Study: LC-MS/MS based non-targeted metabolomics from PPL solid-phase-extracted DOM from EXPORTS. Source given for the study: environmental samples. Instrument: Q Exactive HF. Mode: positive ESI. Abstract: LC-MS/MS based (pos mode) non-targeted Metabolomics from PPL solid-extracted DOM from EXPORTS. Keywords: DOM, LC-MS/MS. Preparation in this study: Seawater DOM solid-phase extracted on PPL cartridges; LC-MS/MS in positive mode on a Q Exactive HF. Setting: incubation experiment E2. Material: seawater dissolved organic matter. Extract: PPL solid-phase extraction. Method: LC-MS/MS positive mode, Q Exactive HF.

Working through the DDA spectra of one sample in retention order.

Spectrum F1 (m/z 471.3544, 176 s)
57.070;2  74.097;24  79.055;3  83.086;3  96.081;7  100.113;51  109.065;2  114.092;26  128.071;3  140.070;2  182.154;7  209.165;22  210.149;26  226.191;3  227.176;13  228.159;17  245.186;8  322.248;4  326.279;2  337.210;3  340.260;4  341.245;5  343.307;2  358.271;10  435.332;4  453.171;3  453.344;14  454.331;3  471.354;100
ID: C24H47N4O5+; most likely C24H46N4O5 as [M+H]+. No structure assigned.
Peaks: m/z 57.070 C4H9+ | m/z 74.097 C4H12N+ | m/z 79.055 C6H7+ | m/z 83.086 C6H11+ | m/z 96.081 C6H10N+ | m/z 100.113 C6H14N+ | m/z 109.065 C7H9O+ | m/z 114.092 C6H12NO+ | m/z 128.071 C6H10NO2+ | m/z 140.070 C7H10NO2+ | m/z 210.149 C12H20NO2+ | m/z 226.191 C12H24N3O+ | m/z 227.176 C12H23N2O2+ | m/z 228.159 C12H22NO3+ | m/z 340.260 C18H34N3O3+ loss of C6H13NO2 | m/z 341.245 C18H33N2O4+ loss of C6H14N2O | m/z 343.307 C18H39N4O2+ loss of C6H8O3 | m/z 358.271 C18H36N3O4+ loss of C6H11NO | m/z 453.344 C24H45N4O4+ loss of H2O | m/z 454.331 C24H44N3O5+ loss of NH3 | m/z 471.354 C24H47N4O5+ precursor

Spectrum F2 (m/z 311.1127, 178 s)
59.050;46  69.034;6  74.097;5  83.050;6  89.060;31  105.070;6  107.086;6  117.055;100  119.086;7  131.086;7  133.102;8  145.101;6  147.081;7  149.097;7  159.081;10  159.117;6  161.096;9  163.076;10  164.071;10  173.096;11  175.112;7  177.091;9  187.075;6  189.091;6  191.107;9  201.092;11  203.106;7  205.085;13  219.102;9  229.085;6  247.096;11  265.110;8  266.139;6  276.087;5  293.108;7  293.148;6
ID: C15H19O7+; most likely C15H18O7 as [M+H]+. No structure assigned.
Peaks: m/z 59.050 C3H7O+ | m/z 69.034 C4H5O+ | m/z 83.050 C5H7O+ | m/z 89.060 C4H9O2+ | m/z 105.070 C8H9+ | m/z 107.086 C8H11+ | m/z 117.055 C5H9O3+ loss of C10H10O4 | m/z 119.086 C9H11+ loss of C6H8O7 | m/z 131.086 C10H11+ loss of C5H8O7 | m/z 133.102 C10H13+ loss of C5H6O7 | m/z 145.101 C11H13+ loss of C4H6O7 | m/z 147.081 C10H11O+ loss of C5H8O6 | m/z 149.097 C10H13O+ loss of C5H6O6 | m/z 159.081 C11H11O+ loss of C4H8O6 | m/z 159.117 C12H15+ loss of C3H4O7 | m/z 161.096 C11H13O+ loss of C4H6O6 | m/z 163.076 C10H11O2+ loss of C5H8O5 | m/z 175.112 C12H15O+ loss of C3H4O6 | m/z 177.091 C11H13O2+ loss of C4H6O5 | m/z 187.075 C12H11O2+ loss of C3H8O5 | m/z 189.091 C12H13O2+ loss of C3H6O5 | m/z 191.107 C12H15O2+ loss of C3H4O5 | m/z 201.092 C13H13O2+ loss of C2H6O5 | m/z 219.102 C13H15O3+ loss of C2H4O4

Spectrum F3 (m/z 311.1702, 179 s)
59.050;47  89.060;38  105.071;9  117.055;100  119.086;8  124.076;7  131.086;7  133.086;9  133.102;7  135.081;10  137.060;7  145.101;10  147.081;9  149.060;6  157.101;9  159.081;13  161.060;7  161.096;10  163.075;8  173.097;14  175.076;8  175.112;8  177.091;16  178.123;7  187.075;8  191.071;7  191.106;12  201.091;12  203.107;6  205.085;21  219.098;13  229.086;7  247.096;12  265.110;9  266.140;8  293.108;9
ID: C13H27O8+; most likely C13H26O8 as [M+H]+. No structure assigned.
Candidates for C13H26O8 [M+H]+, with the chance of each: COC(=O)COCCOCCOCCOCCOCCO (15%) | other (85%)
Peaks: m/z 59.050 C3H7O+ | m/z 89.060 C4H9O2+ | m/z 105.071 C8H9+ | m/z 117.055 C5H9O3+ loss of C8H18O5 | m/z 119.086 C9H11+ loss of C4H16O8 | m/z 131.086 C10H11+ loss of C3H16O8 | m/z 133.086 C6H13O3+ loss of C7H14O5 | m/z 133.102 C10H13+ loss of C3H14O8 | m/z 135.081 C9H11O+ loss of C4H16O7 | m/z 137.060 C8H9O2+ loss of C5H18O6 | m/z 145.101 C11H13+ loss of C2H14O8 | m/z 147.081 C10H11O+ loss of C3H16O7 | m/z 149.060 C9H9O2+ loss of C4H18O6 | m/z 157.101 C12H13+ loss of CH14O8 | m/z 159.081 C11H11O+ loss of C2H16O7 | m/z 161.060 C10H9O2+ loss of C3H18O6 | m/z 161.096 C11H13O+ loss of C2H14O7 | m/z 163.075 C10H11O2+ loss of C3H16O6 | m/z 175.112 C12H15O+ loss of CH12O7

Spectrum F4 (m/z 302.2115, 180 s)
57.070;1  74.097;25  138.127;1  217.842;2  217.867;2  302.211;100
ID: The ion is C19H28NO2+.
Peaks: m/z 57.070 C4H9+ | m/z 74.097 C4H12N+ | m/z 302.211 C19H28NO2+ precursor

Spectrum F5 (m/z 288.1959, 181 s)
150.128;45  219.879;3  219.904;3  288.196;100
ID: The ion is C18H26NO2+.
Peaks: m/z 150.128 C10H16N+ loss of C8H10O2 | m/z 288.196 C18H26NO2+ precursor

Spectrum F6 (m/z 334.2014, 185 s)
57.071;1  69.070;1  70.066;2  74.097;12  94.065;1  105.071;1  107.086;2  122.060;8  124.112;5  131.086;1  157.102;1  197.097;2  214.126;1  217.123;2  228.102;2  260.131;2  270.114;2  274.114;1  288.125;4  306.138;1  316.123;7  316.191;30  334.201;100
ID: C19H28NO4+; most likely C19H27NO4 as [M+H]+. No structure assigned.
Peaks: m/z 57.071 C4H9+ | m/z 69.070 C5H9+ | m/z 70.066 C4H8N+ | m/z 74.097 C4H12N+ | m/z 94.065 C6H8N+ | m/z 105.071 C8H9+ | m/z 107.086 C8H11+ | m/z 122.060 C7H8NO+ | m/z 124.112 C8H14N+ | m/z 131.086 C10H11+ | m/z 157.102 C12H13+ loss of C7H15NO4 | m/z 217.123 C14H17O2+ loss of C5H11NO2 | m/z 316.191 C19H26NO3+ loss of H2O | m/z 334.201 C19H28NO4+ precursor

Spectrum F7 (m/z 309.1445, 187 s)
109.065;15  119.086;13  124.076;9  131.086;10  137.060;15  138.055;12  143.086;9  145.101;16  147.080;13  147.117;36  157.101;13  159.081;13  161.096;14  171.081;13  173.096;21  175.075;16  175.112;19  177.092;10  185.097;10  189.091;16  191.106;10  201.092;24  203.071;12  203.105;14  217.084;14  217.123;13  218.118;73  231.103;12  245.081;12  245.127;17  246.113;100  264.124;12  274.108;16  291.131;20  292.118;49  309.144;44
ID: The ion is C15H21N2O5+.
Peaks: m/z 109.065 C7H9O+ | m/z 119.086 C9H11+ loss of C6H10N2O5 | m/z 124.076 C7H10NO+ loss of C8H11NO4 | m/z 131.086 C10H11+ loss of C5H10N2O5 | m/z 137.060 C8H9O2+ loss of C7H12N2O3 | m/z 138.055 C7H8NO2+ loss of C8H13NO3 | m/z 143.086 C11H11+ loss of C4H10N2O5 | m/z 145.101 C11H13+ loss of C4H8N2O5 | m/z 147.080 C10H11O+ loss of C5H10N2O4 | m/z 147.117 C11H15+ loss of C4H6N2O5 | m/z 157.101 C12H13+ loss of C3H8N2O5 | m/z 159.081 C11H11O+ loss of C4H10N2O4 | m/z 161.096 C11H13O+ loss of C4H8N2O4 | m/z 171.081 C12H11O+ loss of C3H10N2O4 | m/z 173.096 C12H13O+ loss of C3H8N2O4 | m/z 175.075 C11H11O2+ loss of C4H10N2O3 | m/z 175.112 C12H15O+ loss of C3H6N2O4 | m/z 177.092 C11H13O2+ loss of C4H8N2O3 | m/z 185.097 C13H13O+ loss of C2H8N2O4 | m/z 191.106 C12H15O2+ loss of C3H6N2O3 | m/z 201.092 C13H13O2+ loss of C2H8N2O3 | m/z 203.071 C12H11O3+ loss of C3H10N2O2 | m/z 217.123 C14H17O2+ loss of CH4N2O3 | m/z 218.118 C13H16NO2+ loss of C2H5NO3 | m/z 231.103 C14H15O3+ loss of CH6N2O2 | m/z 245.081 C14H13O4+ loss of CH8N2O | m/z 246.113 C14H16NO3+ loss of CH5NO2 | m/z 264.124 C14H18NO4+ loss of CH3NO | m/z 274.108 C15H16NO4+ loss of H2O + NH3 | m/z 292.118 C15H18NO5+ loss of NH3 | m/z 309.144 C15H21N2O5+ precursor

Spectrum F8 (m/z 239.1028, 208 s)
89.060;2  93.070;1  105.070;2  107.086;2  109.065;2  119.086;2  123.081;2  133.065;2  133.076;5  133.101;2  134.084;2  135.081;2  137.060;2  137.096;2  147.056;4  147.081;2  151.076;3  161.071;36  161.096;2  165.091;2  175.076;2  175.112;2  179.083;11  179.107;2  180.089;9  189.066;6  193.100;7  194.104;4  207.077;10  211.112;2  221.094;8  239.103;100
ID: C11H15N2O4+; most likely C11H14N2O4 as [M+H]+. No structure assigned.
Candidates for C11H14N2O4 [M+H]+, with the chance of each: 3-[5-(3-methoxy-3-oxopropyl)pyrazin-2-yl]propanoic acid, COC(=O)CCc1cnc(CCC(=O)O)cn1 (17%) | other (83%)
Peaks: m/z 89.060 C4H9O2+ loss of C7H6N2O2 | m/z 93.070 C7H9+ loss of C4H6N2O4 | m/z 105.070 C8H9+ loss of C3H6N2O4 | m/z 107.086 C8H11+ loss of C3H4N2O4 | m/z 109.065 C7H9O+ loss of C4H6N2O3 | m/z 119.086 C9H11+ loss of C2H4N2O4 | m/z 123.081 C8H11O+ loss of C3H4N2O3 | m/z 133.065 C9H9O+ loss of C2H6N2O3 | m/z 133.076 C8H9N2+ loss of C3H6O4 | m/z 133.101 C10H13+ loss of CH2N2O4 | m/z 135.081 C9H11O+ loss of C2H4N2O3 | m/z 137.060 C8H9O2+ loss of C3H6N2O2 | m/z 137.096 C9H13O+ loss of C2H2N2O3 | m/z 147.056 C8H7N2O+ loss of C3H8O3 | m/z 147.081 C10H11O+ loss of CH4N2O3 | m/z 151.076 C9H11O2+ loss of C2H4N2O2 | m/z 161.071 C9H9N2O+ loss of C2H6O3 | m/z 165.091 C10H13O2+ loss of CH2N2O2 | m/z 180.089 C9H12N2O2+• | m/z 189.066 C10H9N2O2+ loss of CH6O2 | m/z 207.077 C10H11N2O3+ loss of CH4O | m/z 239.103 C11H15N2O4+ precursor

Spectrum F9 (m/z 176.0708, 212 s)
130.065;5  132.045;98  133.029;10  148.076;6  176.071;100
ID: The ion is C10H10NO2+.
Peaks: m/z 130.065 C9H8N+ loss of CH2O2 | m/z 132.045 C8H6NO+ loss of C2H4O | m/z 133.029 C8H5O2+ loss of C2H5N | m/z 148.076 C9H10NO+ loss of CO | m/z 176.071 C10H10NO2+ precursor

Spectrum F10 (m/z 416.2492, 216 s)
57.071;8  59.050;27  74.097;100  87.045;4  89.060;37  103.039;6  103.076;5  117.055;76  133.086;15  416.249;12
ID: The ion is C17H38NO10+. Likely class: Carboxylic acids and derivatives.
Peaks: m/z 57.071 C4H9+ | m/z 59.050 C3H7O+ | m/z 87.045 C4H7O2+ | m/z 89.060 C4H9O2+ | m/z 103.039 C4H7O3+ | m/z 103.076 C5H11O2+ | m/z 117.055 C5H9O3+ | m/z 133.086 C6H13O3+ | m/z 416.249 C17H38NO10+ precursor

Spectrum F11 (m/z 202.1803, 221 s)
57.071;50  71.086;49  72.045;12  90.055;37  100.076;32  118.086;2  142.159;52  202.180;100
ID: C11H24NO2+; most likely C11H23NO2 as [M+H]+. No structure assigned.
Peaks: m/z 57.071 C4H9+ loss of C7H15NO2 | m/z 71.086 C5H11+ loss of C6H13NO2 | m/z 72.045 C3H6NO+ loss of C8H18O | m/z 90.055 C3H8NO2+ loss of C8H16 | m/z 100.076 C5H10NO+ loss of C6H14O | m/z 118.086 C5H12NO2+ loss of C6H12 | m/z 142.159 C9H20N+ loss of C2H4O2 | m/z 202.180 C11H24NO2+ precursor

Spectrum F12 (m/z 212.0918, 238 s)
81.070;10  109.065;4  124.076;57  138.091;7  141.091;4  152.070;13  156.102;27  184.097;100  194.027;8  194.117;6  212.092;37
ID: The ion is C10H14NO4+.
Peaks: m/z 81.070 C6H9+ loss of C4H5NO4 | m/z 109.065 C7H9O+ loss of C3H5NO3 | m/z 124.076 C7H10NO+ loss of C3H4O3 | m/z 138.091 C8H12NO+ loss of C2H2O3 | m/z 141.091 C8H13O2+ loss of C2HNO2 | m/z 152.070 C8H10NO2+ loss of C2H4O2 | m/z 156.102 C8H14NO2+ loss of C2O2 | m/z 184.097 C9H14NO3+ loss of CO | m/z 212.092 C10H14NO4+ precursor

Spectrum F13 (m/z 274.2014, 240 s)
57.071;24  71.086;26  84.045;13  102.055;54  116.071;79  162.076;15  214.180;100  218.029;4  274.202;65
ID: The ion is C14H28NO4+. Likely class: Carboxylic acids and derivatives.
Peaks: m/z 57.071 C4H9+ | m/z 71.086 C5H11+ | m/z 84.045 C4H6NO+ loss of C10H22O3 | m/z 102.055 C4H8NO2+ loss of C10H20O2 | m/z 116.071 C5H10NO2+ loss of C9H18O2 | m/z 162.076 C6H12NO4+ loss of C8H16 | m/z 214.180 C12H24NO2+ loss of C2H4O2 | m/z 274.202 C14H28NO4+ precursor

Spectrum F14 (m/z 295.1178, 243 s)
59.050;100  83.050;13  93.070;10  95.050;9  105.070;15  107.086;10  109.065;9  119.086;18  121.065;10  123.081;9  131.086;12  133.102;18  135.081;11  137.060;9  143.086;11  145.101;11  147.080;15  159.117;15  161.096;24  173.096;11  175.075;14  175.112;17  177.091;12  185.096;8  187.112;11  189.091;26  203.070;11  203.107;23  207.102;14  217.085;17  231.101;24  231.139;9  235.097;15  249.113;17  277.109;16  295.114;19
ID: C15H19O6+; most likely C15H18O6 as [M+H]+. No structure assigned.
Candidates for C15H18O6 [M+H]+, with the chance of each: Merrilactone A, CC12OC3C4(C)C(=O)OCC4(C)C4(CC1O)OC(=O)CC324 (10%) | other (90%)
Peaks: m/z 59.050 C3H7O+ | m/z 83.050 C5H7O+ | m/z 93.070 C7H9+ | m/z 95.050 C6H7O+ | m/z 105.070 C8H9+ loss of C7H10O6 | m/z 107.086 C8H11+ loss of C7H8O6 | m/z 109.065 C7H9O+ loss of C8H10O5 | m/z 119.086 C9H11+ loss of C6H8O6 | m/z 121.065 C8H9O+ loss of C7H10O5 | m/z 123.081 C8H11O+ loss of C7H8O5 | m/z 131.086 C10H11+ loss of C5H8O6 | m/z 133.102 C10H13+ loss of C5H6O6 | m/z 135.081 C9H11O+ loss of C6H8O5 | m/z 137.060 C8H9O2+ loss of C7H10O4 | m/z 143.086 C11H11+ loss of C4H8O6 | m/z 145.101 C11H13+ loss of C4H6O6 | m/z 147.080 C10H11O+ loss of C5H8O5 | m/z 159.117 C12H15+ loss of C3H4O6 | m/z 161.096 C11H13O+ loss of C4H6O5 | m/z 173.096 C12H13O+ loss of C3H6O5 | m/z 175.075 C11H11O2+ loss of C4H8O4 | m/z 175.112 C12H15O+ loss of C3H4O5 | m/z 177.091 C11H13O2+ loss of C4H6O4 | m/z 185.096 C13H13O+ loss of C2H6O5 | m/z 187.112 C13H15O+ loss of C2H4O5 | m/z 189.091 C12H13O2+ loss of C3H6O4 | m/z 203.070 C12H11O3+ loss of C3H8O3 | m/z 203.107 C13H15O2+ loss of C2H4O4 | m/z 207.102 C12H15O3+ loss of C3H4O3 | m/z 235.097 C13H15O4+ loss of C2H4O2 | m/z 249.113 C14H17O4+ loss of CH2O2 | m/z 277.109 C15H17O5+ loss of H2O

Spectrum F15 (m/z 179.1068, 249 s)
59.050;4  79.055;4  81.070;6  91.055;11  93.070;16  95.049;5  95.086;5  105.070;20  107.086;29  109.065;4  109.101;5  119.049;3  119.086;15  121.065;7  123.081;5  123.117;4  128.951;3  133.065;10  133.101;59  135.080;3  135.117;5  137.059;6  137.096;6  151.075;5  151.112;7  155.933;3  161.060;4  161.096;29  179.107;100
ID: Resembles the [M+H-2H2O]+ spectrum of Dihydrojasmonic Acid (CCCCCC1C(=O)CCC1CC(=O)O, m/z 177.1274); the precursor differs by +O -CH2. 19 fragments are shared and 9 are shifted. That gives C11H15O2+. The link is tentative.
Peaks: m/z 59.050 C3H7O+ loss of C8H8O | m/z 79.055 C6H7+ loss of C5H8O2 | m/z 81.070 C6H9+ loss of C5H6O2 | m/z 91.055 C7H7+ loss of C4H8O2 | m/z 93.070 C7H9+ loss of C4H6O2 | m/z 95.049 C6H7O+ loss of C5H8O | m/z 95.086 C7H11+ loss of C4H4O2 | m/z 105.070 C8H9+ loss of C3H6O2 | m/z 107.086 C8H11+ loss of C3H4O2 | m/z 109.065 C7H9O+ loss of C4H6O | m/z 109.101 C8H13+ loss of C3H2O2 | m/z 119.049 C8H7O+ loss of C3H8O | m/z 119.086 C9H11+ loss of C2H4O2 | m/z 121.065 C8H9O+ loss of C3H6O | m/z 123.081 C8H11O+ loss of C3H4O | m/z 133.065 C9H9O+ loss of C2H6O | m/z 133.101 C10H13+ loss of CH2O2 | m/z 135.080 C9H11O+ loss of C2H4O | m/z 135.117 C10H15+ loss of CO2 | m/z 137.059 C8H9O2+ loss of C3H6 | m/z 137.096 C9H13O+ loss of C2H2O | m/z 151.075 C9H11O2+ loss of C2H4 | m/z 151.112 C10H15O+ loss of CO | m/z 161.096 C11H13O+ loss of H2O | m/z 179.107 C11H15O2+ precursor

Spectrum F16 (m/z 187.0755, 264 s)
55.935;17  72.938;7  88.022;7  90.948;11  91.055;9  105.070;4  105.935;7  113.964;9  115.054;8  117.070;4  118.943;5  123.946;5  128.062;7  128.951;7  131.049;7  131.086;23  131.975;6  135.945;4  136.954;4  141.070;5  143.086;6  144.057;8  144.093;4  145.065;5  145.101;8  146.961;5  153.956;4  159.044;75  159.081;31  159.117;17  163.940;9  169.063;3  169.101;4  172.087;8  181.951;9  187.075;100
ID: The ion is C12H11O2+.
Peaks: m/z 91.055 C7H7+ loss of C5H4O2 | m/z 105.070 C8H9+ loss of C4H2O2 | m/z 115.054 C9H7+ loss of C3H4O2 | m/z 117.070 C9H9+ loss of C3H2O2 | m/z 131.049 C9H7O+ loss of C3H4O | m/z 131.086 C10H11+ loss of C2O2 | m/z 141.070 C11H9+ loss of CH2O2 | m/z 143.086 C11H11+ loss of CO2 | m/z 144.057 C10H8O+• | m/z 145.065 C10H9O+ loss of C2H2O | m/z 159.044 C10H7O2+ loss of C2H4 | m/z 159.081 C11H11O+ loss of CO | m/z 187.075 C12H11O2+ precursor

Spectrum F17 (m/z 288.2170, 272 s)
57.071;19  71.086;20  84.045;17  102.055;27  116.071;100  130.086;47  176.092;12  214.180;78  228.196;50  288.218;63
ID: The ion is C15H30NO4+.
Peaks: m/z 57.071 C4H9+ | m/z 71.086 C5H11+ | m/z 84.045 C4H6NO+ | m/z 102.055 C4H8NO2+ loss of C11H22O2 | m/z 116.071 C5H10NO2+ loss of C10H20O2 | m/z 130.086 C6H12NO2+ loss of C9H18O2 | m/z 176.092 C7H14NO4+ loss of C8H16 | m/z 214.180 C12H24NO2+ loss of C3H6O2 | m/z 228.196 C13H26NO2+ loss of C2H4O2 | m/z 288.218 C15H30NO4+ precursor

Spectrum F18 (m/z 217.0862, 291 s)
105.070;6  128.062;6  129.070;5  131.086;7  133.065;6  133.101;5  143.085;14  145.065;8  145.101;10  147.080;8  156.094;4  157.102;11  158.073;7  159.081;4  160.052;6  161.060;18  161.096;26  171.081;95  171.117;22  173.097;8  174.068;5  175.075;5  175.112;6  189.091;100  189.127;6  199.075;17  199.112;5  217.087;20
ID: The ion is C13H13O3+.
Peaks: m/z 105.070 C8H9+ loss of C5H4O3 | m/z 129.070 C10H9+ loss of C3H4O3 | m/z 131.086 C10H11+ loss of C3H2O3 | m/z 133.065 C9H9O+ loss of C4H4O2 | m/z 133.101 C10H13+ loss of C3O3 | m/z 143.085 C11H11+ loss of C2H2O3 | m/z 145.065 C10H9O+ loss of C3H4O2 | m/z 145.101 C11H13+ loss of C2O3 | m/z 147.080 C10H11O+ loss of C3H2O2 | m/z 159.081 C11H11O+ loss of C2H2O2 | m/z 161.060 C10H9O2+ loss of C3H4O | m/z 161.096 C11H13O+ loss of C2O2 | m/z 171.081 C12H11O+ loss of CH2O2 | m/z 173.097 C12H13O+ loss of CO2 | m/z 175.075 C11H11O2+ loss of C2H2O | m/z 189.091 C12H13O2+ loss of CO | m/z 199.075 C13H11O2+ loss of H2O | m/z 217.087 C13H13O3+ precursor
